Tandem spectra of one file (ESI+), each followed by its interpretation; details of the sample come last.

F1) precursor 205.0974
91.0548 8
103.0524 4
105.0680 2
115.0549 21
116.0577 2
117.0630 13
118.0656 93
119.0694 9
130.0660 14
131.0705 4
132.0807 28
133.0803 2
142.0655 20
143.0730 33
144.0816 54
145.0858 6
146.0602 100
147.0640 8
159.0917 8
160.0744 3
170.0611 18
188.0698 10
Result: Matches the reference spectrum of Tryptophan. Formula C11H12N2O2, ion [M+H]+, structure C(c1c[nH]c2ccccc12)C(N)C(=O)O. Compound class: Organoheterocyclic compounds > Indoles and derivatives. Observed at 1.1 min.
Assigned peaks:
- 170.0611: C11H8NO+ loss of H2O + NH3
- 159.0917: C10H11N2+ tryptophan immonium
- 146.0602: C9H8NO+ loss of C2H5NO
- 144.0816: C10H10N+ loss of CH3NO2
- 143.0730: C10H9N+•
- 142.0655: C10H8N+ loss of CH5NO2
- 132.0807: C9H10N+ (*Cc1c[nH]c2ccccc12)
- 130.0660: C9H8N+ indolylmethyl (quinolinium)
- 118.0656: C8H8N+ (*c1c[nH]c2ccccc12)
- 115.0549: C9H7+ loss of C2H6N2O2
- 91.0548: C7H7+ loss of C4H6N2O2

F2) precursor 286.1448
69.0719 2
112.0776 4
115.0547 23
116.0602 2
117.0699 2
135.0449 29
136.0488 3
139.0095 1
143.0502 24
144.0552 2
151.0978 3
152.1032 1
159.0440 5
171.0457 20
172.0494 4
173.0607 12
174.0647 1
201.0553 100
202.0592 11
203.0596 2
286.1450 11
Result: Level 2: Piperine | C17H19NO3 | [M+H]+ | O=C(C=CC=Cc1ccc2c(c1)OCO2)N1CCCCC1. Class: Alkaloids and derivatives. Observed at 6.1 min.
Assigned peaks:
- 286.1450: precursor
- 201.0553: C12H9O3+ (*C(=O)C=CC=Cc1ccc2c(c1)OCO2)
- 173.0607: C11H9O2+ (*C=CC=Cc1ccc2c(c1)OCO2)
- 171.0457: C11H7O2+ loss of C6H13NO
- 159.0440: C10H7O2+ loss of C7H13NO
- 143.0502: C10H7O+ loss of C7H13NO2
- 135.0449: C8H7O2+ loss of C9H13NO
- 117.0699: C9H9+ loss of C8H11NO3
- 115.0547: C9H7+ loss of C8H13NO3

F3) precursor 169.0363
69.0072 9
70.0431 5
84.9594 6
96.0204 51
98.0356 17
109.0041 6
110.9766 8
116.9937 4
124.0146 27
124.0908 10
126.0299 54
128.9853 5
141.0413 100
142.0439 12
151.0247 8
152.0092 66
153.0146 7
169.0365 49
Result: [M+H]+, C5H4N4O3, O=c1[nH]c(=O)c2[nH]c(=O)[nH]c2[nH]1, Uric acid [level 2]. Compound class: Organoheterocyclic compounds / Imidazopyrimidines. Observed at 0.3 min.
Assigned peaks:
- 169.0365: precursor
- 151.0247: C5H3N4O2+ loss of H2O
- 141.0413: C4H5N4O2+ loss of CO
- 126.0299: C4H4N3O2+ loss of HNCO
- 124.0146: C4H2N3O2+ loss of CH3NO
- 98.0356: C3H4N3O+ loss of C2HNO2
- 96.0204: C3H2N3O+ loss of C2H3NO2

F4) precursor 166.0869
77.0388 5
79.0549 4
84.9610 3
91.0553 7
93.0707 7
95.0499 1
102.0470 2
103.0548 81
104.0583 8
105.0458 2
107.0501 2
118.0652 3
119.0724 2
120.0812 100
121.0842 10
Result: Putatively Phenylalanine (C9H11NO2, [M+H]+): NC(Cc1ccccc1)C(=O)O. (Organic acids and derivatives > Carboxylic acids and derivatives). Observed at 0.5 min.
Assigned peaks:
- 120.0812: C8H10N+ phenylalanine immonium
- 118.0652: C8H8N+ loss of CH4O2
- 107.0501: C7H7O+ loss of C2H5NO
- 103.0548: C8H7+ loss of CH5NO2
- 95.0499: C6H7O+ loss of C3H5NO
- 93.0707: C7H9+ (*Cc1ccccc1)
- 91.0553: C7H7+ benzyl/tropylium
- 79.0549: C6H7+ (*c1ccccc1)

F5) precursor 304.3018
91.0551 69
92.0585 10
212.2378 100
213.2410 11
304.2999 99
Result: [M]+ of C21H38N: Benzododecinium, CCCCCCCCCCCC[N+](C)(C)Cc1ccccc1, or an isomer much like it. Likely class: Benzene and substituted derivatives. Confidence 0.97. Observed at 6.8 min.
Assigned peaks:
- 304.2999: precursor
- 212.2378: C14H30N+ loss of C7H8
- 91.0551: C7H7+
Candidates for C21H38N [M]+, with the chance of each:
- Benzododecinium, CCCCCCCCCCCC[N+](C)(C)Cc1ccccc1: 0.97
- something else: 0.03

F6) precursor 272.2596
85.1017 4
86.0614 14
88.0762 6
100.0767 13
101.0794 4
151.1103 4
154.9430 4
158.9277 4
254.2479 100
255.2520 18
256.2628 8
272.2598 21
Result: C16H34NO2+; most likely C16H33NO2 as [M+H]+. No structure assigned. Confidence 0.79. Observed at 5.9 min.
Assigned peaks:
- 272.2598: precursor
- 254.2479: C16H32NO+ loss of H2O
- 100.0767: C5H10NO+ loss of C11H24O
- 88.0762: C4H10NO+ loss of C12H24O
- 86.0614: C4H8NO+ loss of C12H26O
Candidates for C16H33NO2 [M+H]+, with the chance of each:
- CCCCCCCCCCCCN1CCOC(O)C1 (in silico): 0.11
- something else: 0.89

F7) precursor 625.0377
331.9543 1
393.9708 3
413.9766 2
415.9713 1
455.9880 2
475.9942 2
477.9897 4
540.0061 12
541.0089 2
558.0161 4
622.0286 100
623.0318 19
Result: Unassigned. Observed at 2.9 min.

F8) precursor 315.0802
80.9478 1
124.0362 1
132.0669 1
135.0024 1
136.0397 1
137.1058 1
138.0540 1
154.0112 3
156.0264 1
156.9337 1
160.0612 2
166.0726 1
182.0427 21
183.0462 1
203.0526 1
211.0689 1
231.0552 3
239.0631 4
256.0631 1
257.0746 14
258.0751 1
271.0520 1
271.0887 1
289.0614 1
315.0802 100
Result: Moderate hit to EDTA, O=C(O)CN(CCN(CC(=O)O)CC(=O)O)CC(=O)O; C10H16N2O8 as [M+Na]+. The formula is firmer than the structure. Class: Organic acids and derivatives / Carboxylic acids and derivatives. Observed at 0.3 min.
Assigned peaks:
- 315.0802: precursor
- 257.0746: C8H14N2NaO6+ loss of C2H2O2
- 239.0631: C8H12N2NaO5+ loss of C2H4O3
- 182.0427: C6H9NNaO4+ loss of C4H7NO4
- 156.0264: C4H7NNaO4+ loss of C6H9NO4
- 154.0112: C4H5NNaO4+ loss of C6H11NO4
- 138.0540: C5H9NNaO2+ loss of C5H7NO6

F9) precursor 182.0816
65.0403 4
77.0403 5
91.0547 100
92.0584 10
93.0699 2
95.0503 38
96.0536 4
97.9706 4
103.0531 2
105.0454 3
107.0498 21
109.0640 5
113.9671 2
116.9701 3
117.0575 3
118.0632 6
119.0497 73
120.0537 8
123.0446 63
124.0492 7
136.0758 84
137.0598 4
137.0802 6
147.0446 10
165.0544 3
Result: Putatively Tyrosine (C9H11NO3, [M+H]+): NC(Cc1ccc(O)cc1)C(=O)O. Compound class: Carboxylic acids and derivatives. Observed at 0.3 min.
Assigned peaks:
- 165.0544: C9H9O3+ loss of NH3
- 147.0446: C9H7O2+ loss of H2O + NH3
- 137.0598: C8H9O2+ loss of CH3NO
- 136.0758: C8H10NO+ tyrosine immonium
- 123.0446: C7H7O2+ loss of C2H5NO
- 119.0497: C8H7O+ loss of CH5NO2
- 109.0640: C7H9O+ (*Cc1ccc(O)cc1)
- 107.0498: C7H7O+ hydroxybenzyl
- 95.0503: C6H7O+ (*c1ccc(O)cc1)
- 93.0699: C7H9+ loss of C2H3NO3
- 91.0547: C7H7+ benzyl/tropylium

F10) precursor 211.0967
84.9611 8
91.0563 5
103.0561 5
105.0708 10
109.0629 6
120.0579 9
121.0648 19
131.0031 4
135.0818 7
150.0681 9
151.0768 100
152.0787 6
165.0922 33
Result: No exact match. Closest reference: (3,5-dimethoxyphenyl)methan-1-ol, COc1cc(CO)cc(OC)c1 ([M+H]+ 169.0859), shifted by +42.0106 (+C2H2O). Ion C11H15O4+, neutral C11H14O4. The formula is firmer than the structure. Observed at 4.7 min.
Assigned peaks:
- 165.0922: C10H13O2+ loss of CH2O2
- 151.0768: C9H11O2+ loss of C2H4O2
- 135.0818: C9H11O+ loss of C2H4O3
- 121.0648: C8H9O+ loss of C3H6O3

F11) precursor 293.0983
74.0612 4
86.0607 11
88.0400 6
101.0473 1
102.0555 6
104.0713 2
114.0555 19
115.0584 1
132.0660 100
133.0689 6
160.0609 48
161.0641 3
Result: Neutral formula C10H16N2O8 ([M+H]+); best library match EDTA, SMILES N(CCN(CC(=O)O)CC(=O)O)(CC(=O)O)CC(=O)O. Compound class: Carboxylic acids and derivatives. Observed at 0.3 min.
Assigned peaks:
- 160.0609: C6H10NO4+ (*CCN(CC(=O)O)CC(=O)O)
- 132.0660: C5H10NO3+ loss of C5H7NO5
- 114.0555: C5H8NO2+ loss of C5H9NO6
- 104.0713: C4H10NO2+ loss of C6H7NO6
- 102.0555: C4H8NO2+ loss of C6H9NO6
- 88.0400: C3H6NO2+
- 86.0607: C4H8NO+
- 74.0612: C3H8NO+

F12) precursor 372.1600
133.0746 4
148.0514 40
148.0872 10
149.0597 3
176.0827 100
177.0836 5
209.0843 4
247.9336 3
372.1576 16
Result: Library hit: Trazodone; C19H22ClN5O; [M+H]+; O=c1n(CCCN2CCN(c3cccc(Cl)c3)CC2)nc2ccccn12. Compound class: Diazinanes. Observed at 4.4 min.
Assigned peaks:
- 372.1576: precursor
- 176.0827: C9H10N3O+ (*CCCn1nc2ccccn2c1=O)
- 148.0872: C8H10N3+
- 148.0514: C7H6N3O+ (*Cn1nc2ccccn2c1=O)

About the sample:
Source: Homo sapiens
Mass spectrometer: maXis
Clinical group: HIV-, Never MDD
Material: blood plasma
Dataset: HNRC Plasma Samples - HIV+ and Control Patients - U19
Repository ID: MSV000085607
